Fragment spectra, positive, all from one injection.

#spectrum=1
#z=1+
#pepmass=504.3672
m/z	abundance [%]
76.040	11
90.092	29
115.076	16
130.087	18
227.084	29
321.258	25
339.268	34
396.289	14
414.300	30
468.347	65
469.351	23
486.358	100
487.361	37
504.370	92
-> Composition C30H50NO5+; not identified further. RT = 633 s.
Annotated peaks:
- 504.370 precursor
- 486.358 C30H48NO4+ (loss of H2O)
- 468.347 C30H46NO3+ (loss of 2 H2O)
- 414.300 C26H40NO3+ (loss of C4H10O2)
- 396.289 C23H40O5+•
- 339.268 C24H35O+
- 130.087 C6H12NO2+
- 115.076 C6H11O2+
- 90.092 C4H12NO+
- 76.040 C2H6NO2+

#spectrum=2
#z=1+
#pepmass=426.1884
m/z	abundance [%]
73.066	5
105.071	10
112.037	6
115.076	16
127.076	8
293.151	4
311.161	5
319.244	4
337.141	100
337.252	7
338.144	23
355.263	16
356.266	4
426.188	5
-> C22H29NNaO6+; most likely C22H29NO6 as [M+Na]+. No structure assigned. RT = 653 s.
Annotated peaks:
- 426.188 precursor
- 337.141 C19H22NaO4+ (loss of C3H7NO2)
- 311.161 C18H24NaO3+
- 127.076 C7H11O2+
- 115.076 C6H11O2+
- 112.037 C3H7NNaO2+
- 105.071 C8H9+
- 73.066 C4H9O+

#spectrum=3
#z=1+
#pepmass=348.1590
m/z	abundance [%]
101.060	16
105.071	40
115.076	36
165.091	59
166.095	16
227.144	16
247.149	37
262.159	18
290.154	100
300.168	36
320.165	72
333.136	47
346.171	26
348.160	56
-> Best ion formula, uncertain: C22H22NO3+. Another ion of the same compound would help confirm this. RT = 635 s.
Annotated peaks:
- 348.160 precursor
- 333.136 C21H19NO3+•
- 320.165 C21H22NO2+ (loss of CO)
- 290.154 C20H20NO+ (loss of C2H2O2)
- 262.159 C19H20N+ (loss of C3H2O3)
- 247.149 C19H19+
- 227.144 C16H19O+
- 165.091 C10H13O2+
- 115.076 C6H11O2+
- 105.071 C8H9+
- 101.060 C5H9O2+

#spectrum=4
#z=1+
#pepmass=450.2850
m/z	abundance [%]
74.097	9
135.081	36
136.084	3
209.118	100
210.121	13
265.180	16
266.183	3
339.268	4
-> C25H40NO6+; most likely C25H36O6 as [M+NH4]+. No structure assigned. RT = 641 s.
Annotated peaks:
- 339.268 C24H35O+
- 265.180 C16H25O3+
- 209.118 C12H17O3+
- 135.081 C9H11O+
Candidates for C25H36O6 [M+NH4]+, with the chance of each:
- CCCCOCC(O)COc1ccc(C(C)(C)c2ccc(OCC(O)CO)cc2)cc1, p=46%
- something else, p=54%

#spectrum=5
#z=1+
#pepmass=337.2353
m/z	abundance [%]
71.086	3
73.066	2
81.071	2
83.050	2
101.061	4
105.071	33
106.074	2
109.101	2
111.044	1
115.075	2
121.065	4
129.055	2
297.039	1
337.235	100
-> C18H34NaO4+; most likely C18H34O4 as [M+Na]+. No structure assigned. RT = 659 s.
Annotated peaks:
- 337.235 precursor
- 129.055 C6H9O3+
- 121.065 C8H9O+
- 115.075 C6H11O2+
- 109.101 C8H13+
- 105.071 C8H9+
- 101.061 C5H9O2+
- 83.050 C5H7O+
- 81.071 C6H9+
- 73.066 C4H9O+
- 71.086 C5H11+

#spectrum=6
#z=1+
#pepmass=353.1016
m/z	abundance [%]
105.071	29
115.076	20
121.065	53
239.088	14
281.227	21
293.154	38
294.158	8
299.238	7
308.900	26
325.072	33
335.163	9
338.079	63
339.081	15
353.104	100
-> Composition C20H17O6+; not identified further. Another ion of the same compound would help confirm this. RT = 659 s.
Annotated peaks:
- 353.104 precursor
- 338.079 C19H14O6+•
- 325.072 C18H13O6+ (loss of C2H4)
- 121.065 C8H9O+
- 105.071 C8H9+

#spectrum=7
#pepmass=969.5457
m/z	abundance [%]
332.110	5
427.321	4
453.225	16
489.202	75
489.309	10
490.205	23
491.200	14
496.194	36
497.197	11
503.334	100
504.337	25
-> Unknown. RT = 630 s

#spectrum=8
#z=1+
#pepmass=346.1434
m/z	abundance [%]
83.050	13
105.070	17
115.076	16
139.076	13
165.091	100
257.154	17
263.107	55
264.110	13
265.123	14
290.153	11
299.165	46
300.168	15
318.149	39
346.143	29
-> Composition C22H20NO3+; not identified further. Another ion of the same compound would help confirm this. RT = 646 s.
Annotated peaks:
- 346.143 precursor
- 318.149 C21H20NO2+ (loss of CO)
- 265.123 C18H17O2+ (loss of C4H3NO)
- 263.107 C18H15O2+ (loss of C4H5NO)
- 165.091 C10H13O2+
- 139.076 C8H11O2+
- 115.076 C6H11O2+
- 105.070 C8H9+
- 83.050 C5H7O+

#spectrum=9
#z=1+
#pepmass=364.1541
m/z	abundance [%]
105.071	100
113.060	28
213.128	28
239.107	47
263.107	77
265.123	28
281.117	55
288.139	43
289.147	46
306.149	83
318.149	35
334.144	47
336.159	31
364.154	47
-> Composition C22H22NO4+; not identified further. RT = 644 s.
Annotated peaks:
- 364.154 precursor
- 336.159 C21H22NO3+ (loss of CO)
- 334.144 C21H20NO3+ (loss of CH2O)
- 318.149 C21H20NO2+ (loss of CH2O2)
- 306.149 C20H20NO2+ (loss of C2H2O2)
- 289.147 C20H19NO+•
- 288.139 C20H18NO+ (loss of C2H4O3)
- 281.117 C18H17O3+ (loss of C4H5NO)
- 265.123 C18H17O2+ (loss of C4H5NO2)
- 263.107 C18H15O2+
- 239.107 C16H15O2+
- 213.128 C15H17O+
- 113.060 C6H9O2+
- 105.071 C8H9+

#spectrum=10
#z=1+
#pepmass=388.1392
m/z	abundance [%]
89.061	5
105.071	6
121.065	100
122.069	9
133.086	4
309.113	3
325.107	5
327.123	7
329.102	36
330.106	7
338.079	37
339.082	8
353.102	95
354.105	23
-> C20H22NO7+; most likely C20H18O7 as [M+NH4]+. No structure assigned. RT = 659 s.
Annotated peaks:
- 353.102 C20H17O6+ (loss of H2O + NH3)
- 338.079 C19H14O6+•
- 329.102 C18H17O6+ (loss of C2H5NO)
- 327.123 C19H19O5+ (loss of CH3NO2)
- 325.107 C19H17O5+ (loss of CH5NO2)
- 121.065 C8H9O+
- 105.071 C8H9+
- 89.061 C4H9O2+

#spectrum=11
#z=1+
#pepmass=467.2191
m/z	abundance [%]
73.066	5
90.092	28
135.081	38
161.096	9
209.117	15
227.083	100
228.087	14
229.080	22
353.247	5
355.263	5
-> C25H36ClO6+; most likely C25H35ClO6 as [M+H]+. No structure assigned. RT = 649 s.
Annotated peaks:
- 355.263 C24H35O2+
- 353.247 C24H33O2+
- 227.083 C12H16ClO2+
- 209.117 C12H17O3+
- 161.096 C11H13O+
- 135.081 C9H11O+
- 73.066 C4H9O+
Candidates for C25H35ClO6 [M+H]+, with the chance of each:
- CC(C)(c1ccc(OCC(O)CCl)cc1)c1ccc(OCC(O)COCCCCO)cc1, p=16%
- CCOCCOCC(O)COc1ccc(C(C)(C)c2ccc(OCC(O)CCl)cc2)cc1 (in silico), p=3%
- COCC(C)OCC(O)COc1ccc(C(C)(C)c2ccc(OCC(O)CCl)cc2)cc1 (in silico), p=3%
- something else, p=78%

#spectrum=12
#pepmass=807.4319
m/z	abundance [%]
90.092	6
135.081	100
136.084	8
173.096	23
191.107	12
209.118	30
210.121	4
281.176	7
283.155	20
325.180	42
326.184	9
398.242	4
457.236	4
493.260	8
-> No confident match or formula. RT = 641 s

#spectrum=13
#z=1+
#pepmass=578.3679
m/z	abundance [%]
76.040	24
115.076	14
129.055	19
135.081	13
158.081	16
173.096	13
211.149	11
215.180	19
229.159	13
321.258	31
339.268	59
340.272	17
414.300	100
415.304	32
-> C32H52NO8+; most likely C32H51NO8 as [M+H]+. No structure assigned. RT = 646 s.
Annotated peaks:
- 414.300 C26H40NO3+
- 339.268 C24H35O+
- 321.258 C24H33+
- 229.159 C16H21O+
- 215.180 C16H23+
- 211.149 C16H19+
- 173.096 C12H13O+
- 158.081 C7H12NO3+
- 135.081 C9H11O+
- 129.055 C6H9O3+
- 115.076 C6H11O2+
- 76.040 C2H6NO2+

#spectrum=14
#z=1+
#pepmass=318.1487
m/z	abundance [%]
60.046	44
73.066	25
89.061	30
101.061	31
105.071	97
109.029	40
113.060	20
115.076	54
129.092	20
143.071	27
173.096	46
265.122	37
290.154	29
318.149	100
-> Composition C21H20NO2+; not identified further. Another ion of the same compound would help confirm this. RT = 663 s.
Annotated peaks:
- 318.149 precursor
- 290.154 C20H20NO+ (loss of CO)
- 265.122 C18H17O2+ (loss of C3H3N)
- 173.096 C12H13O+
- 129.092 C7H13O2+
- 115.076 C6H11O2+
- 113.060 C6H9O2+
- 109.029 C6H5O2+
- 105.071 C8H9+
- 101.061 C5H9O2+
- 73.066 C4H9O+
- 60.046 C2H6NO+

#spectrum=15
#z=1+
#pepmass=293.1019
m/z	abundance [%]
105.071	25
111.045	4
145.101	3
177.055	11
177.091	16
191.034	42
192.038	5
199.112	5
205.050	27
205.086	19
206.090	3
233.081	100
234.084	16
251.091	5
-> C15H17O6+; most likely C15H16O6 as [M+H]+. No structure assigned. RT = 655 s.
Annotated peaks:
- 251.091 C13H15O5+ (loss of C2H2O)
- 233.081 C13H13O4+ (loss of C2H4O2)
- 205.086 C12H13O3+ (loss of C3H4O3)
- 205.050 C11H9O4+ (loss of C4H8O2)
- 191.034 C10H7O4+
- 177.091 C11H13O2+
- 177.055 C10H9O3+
- 105.071 C8H9+

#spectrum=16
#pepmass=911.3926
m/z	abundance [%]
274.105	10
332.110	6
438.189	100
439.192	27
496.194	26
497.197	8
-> No confident match or formula. RT = 648 s

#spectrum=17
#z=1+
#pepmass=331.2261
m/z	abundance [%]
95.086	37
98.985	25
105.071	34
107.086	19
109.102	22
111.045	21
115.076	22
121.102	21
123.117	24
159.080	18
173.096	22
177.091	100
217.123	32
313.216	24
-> Composition C21H31O3+; not identified further. RT = 663 s.
Annotated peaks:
- 313.216 C21H29O2+ (loss of H2O)
- 217.123 C14H17O2+
- 177.091 C11H13O2+
- 173.096 C12H13O+
- 159.080 C11H11O+
- 123.117 C9H15+
- 121.102 C9H13+
- 115.076 C6H11O2+
- 111.045 C6H7O2+
- 109.102 C8H13+
- 107.086 C8H11+
- 105.071 C8H9+
- 95.086 C7H11+

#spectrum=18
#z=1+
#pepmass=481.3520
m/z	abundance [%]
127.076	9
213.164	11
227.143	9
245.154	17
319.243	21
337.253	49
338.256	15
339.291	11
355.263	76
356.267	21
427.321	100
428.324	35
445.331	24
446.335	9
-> [M+H]+ of C28H48O6; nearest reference CCC(O)COC(=O)CCC(C)C1CCC2C3C(O)CC4CC(O)CCC4(C)C3CC(O)C12C, or a close isomer. The isomer CCC(O)COC(=O)CCC(C)C1CCC2C3C(O)C(O)C4CC(O)CCC4(C)C3CCC12C fits about as well. RT = 644 s.
Annotated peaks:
- 445.331 C28H45O4+ (loss of 2 H2O)
- 427.321 C28H43O3+ (loss of 3 H2O)
- 245.154 C16H21O2+
- 227.143 C16H19O+
- 213.164 C16H21+
- 127.076 C7H11O2+

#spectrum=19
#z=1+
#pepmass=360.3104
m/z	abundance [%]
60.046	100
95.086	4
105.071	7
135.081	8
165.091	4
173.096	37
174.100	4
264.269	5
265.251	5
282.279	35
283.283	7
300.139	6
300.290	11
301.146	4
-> Composition C20H42NO4+; not identified further. RT = 645 s.
Annotated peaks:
- 300.290 C18H38NO2+ (loss of C2H4O2)
- 282.279 C18H36NO+ (loss of C2H6O3)
- 264.269 C18H34N+ (loss of C2H8O4)
- 165.091 C10H13O2+
- 135.081 C9H11O+
- 105.071 C8H9+
- 95.086 C7H11+
- 60.046 C2H6NO+

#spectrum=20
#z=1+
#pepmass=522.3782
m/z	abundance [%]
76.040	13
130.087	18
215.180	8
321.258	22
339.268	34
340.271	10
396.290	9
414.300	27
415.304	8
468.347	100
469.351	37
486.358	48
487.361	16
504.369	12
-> C30H52NO6+; most likely C30H51NO6 as [M+H]+. No structure assigned. RT = 634 s.
Annotated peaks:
- 504.369 C30H50NO5+ (loss of H2O)
- 486.358 C30H48NO4+ (loss of 2 H2O)
- 468.347 C30H46NO3+ (loss of 3 H2O)
- 215.180 C16H23+
- 130.087 C6H12NO2+
- 76.040 C2H6NO2+

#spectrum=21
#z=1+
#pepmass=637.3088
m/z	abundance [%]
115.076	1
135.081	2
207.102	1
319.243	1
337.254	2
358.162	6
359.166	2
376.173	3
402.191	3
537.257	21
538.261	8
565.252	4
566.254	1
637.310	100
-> C33H46N2NaO9+; most likely C33H46N2O9 as [M+Na]+. No structure assigned. RT = 649 s.
Annotated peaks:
- 637.310 precursor
- 565.252 C29H38N2NaO8+ (loss of C4H8O)
- 537.257 C28H38N2NaO7+
- 376.173 C18H27NNaO6+
- 358.162 C18H25NNaO5+
- 337.254 C24H33O+
- 319.243 C24H31+
- 207.102 C12H15O3+
- 135.081 C9H11O+
- 115.076 C6H11O2+

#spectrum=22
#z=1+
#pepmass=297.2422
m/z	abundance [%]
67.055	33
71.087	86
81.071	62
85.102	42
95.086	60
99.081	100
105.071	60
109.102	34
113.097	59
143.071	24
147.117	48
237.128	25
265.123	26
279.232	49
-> Composition C18H33O3+; not identified further. RT = 660 s.
Annotated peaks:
- 279.232 C18H31O2+ (loss of H2O)
- 147.117 C11H15+
- 143.071 C7H11O3+
- 113.097 C7H13O+
- 109.102 C8H13+
- 105.071 C8H9+
- 99.081 C6H11O+
- 95.086 C7H11+
- 85.102 C6H13+
- 81.071 C6H9+
- 71.087 C5H11+
- 67.055 C5H7+

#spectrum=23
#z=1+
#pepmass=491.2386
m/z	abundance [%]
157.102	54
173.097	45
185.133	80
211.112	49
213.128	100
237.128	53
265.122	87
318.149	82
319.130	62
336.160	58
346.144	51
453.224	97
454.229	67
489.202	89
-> C25H35N2O8+; most likely C25H31NO8 as [M+NH4]+. No structure assigned. RT = 640 s.
Annotated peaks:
- 453.224 C22H33N2O8+ (loss of C3H2)
- 346.144 C22H20NO3+
- 319.130 C16H19N2O5+
- 265.122 C18H17O2+
- 237.128 C17H17O+
- 213.128 C15H17O+
- 211.112 C15H15O+
- 185.133 C14H17+
- 173.097 C12H13O+
- 157.102 C12H13+

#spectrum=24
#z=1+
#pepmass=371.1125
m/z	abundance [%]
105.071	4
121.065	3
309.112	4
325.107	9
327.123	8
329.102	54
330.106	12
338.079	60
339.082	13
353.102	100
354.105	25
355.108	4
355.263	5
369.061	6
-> C20H19O7+; most likely C20H18O7 as [M+H]+. No structure assigned. RT = 658 s.
Annotated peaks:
- 353.102 C20H17O6+ (loss of H2O)
- 338.079 C19H14O6+•
- 329.102 C18H17O6+ (loss of C2H2O)
- 327.123 C19H19O5+ (loss of CO2)
- 325.107 C19H17O5+ (loss of CH2O2)
- 309.112 C19H17O4+ (loss of CH2O3)
- 105.071 C8H9+

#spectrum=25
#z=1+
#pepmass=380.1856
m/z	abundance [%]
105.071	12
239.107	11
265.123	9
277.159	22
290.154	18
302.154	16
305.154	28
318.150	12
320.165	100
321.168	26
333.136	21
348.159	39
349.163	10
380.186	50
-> Best ion formula, uncertain: C23H26NO4+. RT = 633 s.
Annotated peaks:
- 380.186 precursor
- 348.159 C22H22NO3+ (loss of CH4O)
- 333.136 C21H19NO3+•
- 320.165 C21H22NO2+ (loss of C2H4O2)
- 318.150 C21H20NO2+ (loss of C2H6O2)
- 305.154 C21H21O2+ (loss of C2H5NO2)
- 302.154 C21H20NO+ (loss of C2H6O3)
- 290.154 C20H20NO+ (loss of C3H6O3)
- 277.159 C20H21O+
- 265.123 C18H17O2+
- 239.107 C16H15O2+
- 105.071 C8H9+

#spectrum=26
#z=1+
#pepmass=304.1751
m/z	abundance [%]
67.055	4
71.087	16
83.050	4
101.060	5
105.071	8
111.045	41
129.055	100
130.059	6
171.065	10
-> C14H26NO6+; most likely C14H22O6 as [M+NH4]+. No structure assigned. RT = 645 s.
Annotated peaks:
- 171.065 C8H11O4+
- 129.055 C6H9O3+
- 111.045 C6H7O2+
- 105.071 C8H9+
- 101.060 C5H9O2+
- 71.087 C5H11+

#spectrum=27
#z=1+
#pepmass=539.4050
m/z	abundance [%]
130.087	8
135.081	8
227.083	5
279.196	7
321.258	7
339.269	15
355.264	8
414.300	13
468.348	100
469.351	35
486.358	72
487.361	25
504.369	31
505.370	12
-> C30H55N2O6+; most likely C30H51NO6 as [M+NH4]+. No structure assigned. Class: Steroids and steroid derivatives. RT = 636 s.
Annotated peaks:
- 504.369 C30H50NO5+ (loss of H2O + NH3)
- 486.358 C30H48NO4+ (loss of 2 H2O + NH3)
- 468.348 C30H46NO3+ (loss of H9NO3)
- 279.196 C17H27O3+
- 227.083 C13H11N2O2+
- 135.081 C9H11O+
- 130.087 C6H12NO2+

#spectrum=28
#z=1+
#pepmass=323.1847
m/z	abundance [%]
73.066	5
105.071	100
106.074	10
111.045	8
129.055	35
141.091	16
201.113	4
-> C18H27O5+; most likely C18H26O5 as [M+H]+. No structure assigned. RT = 633 s.
Annotated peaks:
- 201.113 C10H17O4+
- 141.091 C8H13O2+
- 129.055 C6H9O3+
- 111.045 C6H7O2+
- 105.071 C8H9+
- 73.066 C4H9O+

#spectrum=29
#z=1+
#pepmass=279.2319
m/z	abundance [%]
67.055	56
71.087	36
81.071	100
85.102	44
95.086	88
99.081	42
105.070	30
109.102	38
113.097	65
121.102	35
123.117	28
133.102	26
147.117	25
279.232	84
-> Composition C18H31O2+; not identified further. Class: Fatty Acyls. RT = 659 s.
Annotated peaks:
- 279.232 precursor
- 147.117 C11H15+
- 133.102 C10H13+
- 123.117 C9H15+
- 121.102 C9H13+
- 113.097 C7H13O+
- 109.102 C8H13+
- 105.070 C8H9+
- 99.081 C6H11O+
- 95.086 C7H11+
- 85.102 C6H13+
- 81.071 C6H9+
- 71.087 C5H11+
- 67.055 C5H7+

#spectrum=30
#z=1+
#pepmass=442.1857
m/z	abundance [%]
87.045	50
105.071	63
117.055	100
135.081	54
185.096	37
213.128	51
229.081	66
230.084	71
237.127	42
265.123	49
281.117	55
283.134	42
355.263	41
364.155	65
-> Composition C24H28NO7+; not identified further. RT = 647 s.
Annotated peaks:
- 364.155 C22H22NO4+ (loss of C2H6O3)
- 283.134 C18H19O3+
- 281.117 C18H17O3+
- 265.123 C18H17O2+
- 237.127 C17H17O+
- 213.128 C15H17O+
- 185.096 C13H13O+
- 135.081 C9H11O+
- 117.055 C5H9O3+
- 105.071 C8H9+
- 87.045 C4H7O2+

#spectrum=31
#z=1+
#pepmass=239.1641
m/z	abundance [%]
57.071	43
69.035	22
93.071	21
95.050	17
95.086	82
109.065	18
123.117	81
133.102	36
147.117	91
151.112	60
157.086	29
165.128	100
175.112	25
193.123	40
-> Composition C14H23O3+; not identified further. RT = 650 s.
Annotated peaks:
- 193.123 C12H17O2+ (loss of C2H6O)
- 175.112 C12H15O+ (loss of C2H8O2)
- 165.128 C11H17O+ (loss of C3H6O2)
- 157.086 C8H13O3+ (loss of C6H10)
- 151.112 C10H15O+ (loss of C4H8O2)
- 147.117 C11H15+ (loss of C3H8O3)
- 133.102 C10H13+
- 123.117 C9H15+
- 109.065 C7H9O+
- 95.086 C7H11+
- 95.050 C6H7O+
- 93.071 C7H9+
- 69.035 C4H5O+
- 57.071 C4H9+

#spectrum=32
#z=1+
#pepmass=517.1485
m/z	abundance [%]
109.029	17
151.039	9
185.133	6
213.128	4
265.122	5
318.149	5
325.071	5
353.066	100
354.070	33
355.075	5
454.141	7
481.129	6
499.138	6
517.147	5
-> C29H25O9+; most likely C29H24O9 as [M+H]+. No structure assigned. RT = 663 s.
Annotated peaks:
- 517.147 precursor
- 499.138 C29H23O8+ (loss of H2O)
- 481.129 C29H21O7+ (loss of 2 H2O)
- 353.066 C19H13O7+
- 325.071 C18H13O6+
- 265.122 C18H17O2+
- 213.128 C15H17O+
- 185.133 C14H17+
- 151.039 C8H7O3+
- 109.029 C6H5O2+

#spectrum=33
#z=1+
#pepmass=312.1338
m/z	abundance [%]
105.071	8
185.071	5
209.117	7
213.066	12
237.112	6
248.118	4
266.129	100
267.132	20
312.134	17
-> C17H18N3O3+; most likely C17H17N3O3 as [M+H]+. No structure assigned. RT = 636 s.
Annotated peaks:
- 312.134 precursor
- 266.129 C16H16N3O+ (loss of CH2O2)
- 213.066 C12H9N2O2+ (loss of C5H9NO)
- 185.071 C11H9N2O+
- 105.071 C8H9+
Candidates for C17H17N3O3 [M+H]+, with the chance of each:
- CC(C)C(NC(=O)c1cc2c(cn1)[nH]c1ccccc12)C(=O)O, p=31%
- CC(C)C(NC(=O)c1nccc2c1[nH]c1ccccc12)C(=O)O (in silico), p=9%
- something else, p=60%

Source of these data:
Source: Fusarium fujikuroi
Mass spectrometer: Q Exactive
Study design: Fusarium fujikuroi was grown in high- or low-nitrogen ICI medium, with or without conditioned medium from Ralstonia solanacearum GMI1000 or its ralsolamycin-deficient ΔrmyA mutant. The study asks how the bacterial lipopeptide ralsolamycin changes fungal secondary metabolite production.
Material: culture extract
Medium: low-nitrogen ICI medium (6 mM NH4NO3)
Treatment: unconditioned medium control
Study: Fusarium
